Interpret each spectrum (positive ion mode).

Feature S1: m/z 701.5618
96.9172 7
110.0721 8
184.0729 100
184.1062 7
186.0660 8
196.8671 6
198.9805 8
216.9843 7
223.1357 6
227.1959 20
237.1208 7
267.2755 7
270.9246 8
279.2795 7 C18H35N2+
298.9182 9
314.2675 7 C18H36NO3+
314.9974 6
338.2641 8
339.2886 11 C21H39O3+
340.2853 6 C20H38NO3+
364.0457 7
371.1543 7
379.0466 7
391.9932 6
437.2021 7
447.2433 8
463.2349 10
464.2089 8
465.2378 7
485.2701 6
486.3068 8
525.1019 6
555.2577 12
561.5317 8 C36H69N2O2+
593.0287 6
612.3001 6
Assignment: Lipid: SM 34:2;O2 (C39H77N2O6P, [M+H]+). tR 7.1 min.

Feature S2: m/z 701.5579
97.0757 9 C5H9N2+
104.1087 15
124.9999 8 C2H6O4P+
132.8358 13
184.0733 100
185.0774 8
240.1054 10
245.2274 12 C18H29+
292.2500 8
298.8973 8
311.2508 8
316.2756 9
326.8053 8
338.2711 8
339.2817 8
340.2924 14
360.0925 8
392.9735 8
394.9345 10
402.0059 8
459.1984 9
465.2296 23
465.2588 10
473.8612 8
483.2370 13
501.1910 10
501.2951 8
517.1734 8
527.2949 9
555.2474 13
563.5492 9 C36H71N2O2+
585.2405 9
594.2924 11
634.1748 8
645.2936 24
650.1487 9
Assignment: Fragments are those of a sphingomyelin. Mass fits SM 34:2;O2, C39H77N2O6P, as [M+H]+. tR 7.2 min.

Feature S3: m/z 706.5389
82.9416 9
98.9889 10
115.0790 10
120.0775 10
124.9977 9
136.9733 15
143.0155 10
154.1308 11
175.1063 12
178.1393 13
184.0716 100
184.1160 12
185.0853 9
203.0058 9
205.1869 12
227.7531 8
247.2053 11 C17H27O+
286.7740 13
286.9895 9
291.1297 11
313.1723 11
314.8244 9
393.9871 10
394.8794 12
432.6787 10
465.2562 12
487.2748 9
496.3786 10 C25H55NO6P+
526.2731 9
550.1380 9
562.5352 9 C33H73NO3P+
600.1856 11
607.4004 11
645.2910 10
649.4598 12
706.5341 12 precursor
Assignment: Lipid: PC 30:0 (C38H76NO8P, [M+H]+). tR 7.3 min.

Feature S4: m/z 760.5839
138.0552 8 C7H8NO2+
144.0064 15 CH7NO5P+
161.0128 12
182.0585 10 C5H13NO4P+
184.0730 100
185.0737 10
210.0653 11
243.9437 8
274.0916 11
297.1270 10
318.2236 10 C23H28N+
337.0990 14
338.1328 9
358.0664 10
359.0225 11
396.1568 14
437.2522 8
443.1833 10
475.2521 8
477.2130 8
496.5386 10
527.1633 10
540.2473 8
558.2629 14
559.3061 8
561.1458 10
572.3715 13
577.5242 8
578.5231 12 C33H73NO4P+
607.2247 9
607.5285 11 C38H71O5+
616.2224 8
623.0115 11
647.1575 8
705.5281 8
756.5554 10
Assignment: Fragments are those of a phosphatidylcholine. Mass fits PC 34:1, C42H82NO8P, as [M+H]+. tR 7.7 min.

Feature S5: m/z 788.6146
87.8925 8
95.0847 7 C7H11+
125.0018 9
133.0903 8
135.0003 7
162.0561 8
184.0724 100
217.0720 6
233.0244 7
266.2493 8 C17H32NO+
267.2559 6
279.2827 9
284.9925 7
294.8284 6
339.2986 7
340.2852 7 C20H38NO3+
340.6997 6
349.1097 8
374.8203 8
402.8235 6
425.2593 7
428.2901 8
463.2330 6
538.3077 7
603.5284 9
604.5267 7
605.5494 24 C39H73O4+
606.5568 8
606.6183 7 C40H80NO2+
607.5621 10 C39H75O4+
637.2977 7
687.3287 7
733.5078 7
768.6041 7
786.6259 12
788.6199 15 precursor
Assignment: [M+H]+ of PC 36:1, C44H86NO8P (rule-based lipid annotation). tR 8.2 min.

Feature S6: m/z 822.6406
84.9709 8
86.0943 7
117.0926 8
125.0181 8
166.9930 7
167.0521 10
184.0730 100
185.0761 10
269.9902 6
280.2643 9 C18H34NO+
315.9797 10
318.0538 6
364.9839 8
388.9967 7
391.9114 8
402.0430 7
423.2337 6
433.0604 7
456.3033 9
461.2511 8
495.2113 8
502.2746 7
568.3748 8 C31H55NO6P+
571.4690 9 C37H63O4+
582.1636 7
615.5703 11 C41H75O3+
667.0626 7
683.5989 7 C45H79O4+
709.5433 7
753.9724 8
754.5394 10
755.5374 11
760.5369 9
766.5739 9 C44H81NO7P+
819.5317 7
819.5954 7
Assignment: Lipid: PC O-40:5 (C48H88NO7P, [M+H]+). tR 9.2 min.

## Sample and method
Species: Homo sapiens
Instrument: maXis
Method: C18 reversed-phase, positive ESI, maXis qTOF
Material: sputum
Project: Cross Sectional CF Sputum Samples
MassIVE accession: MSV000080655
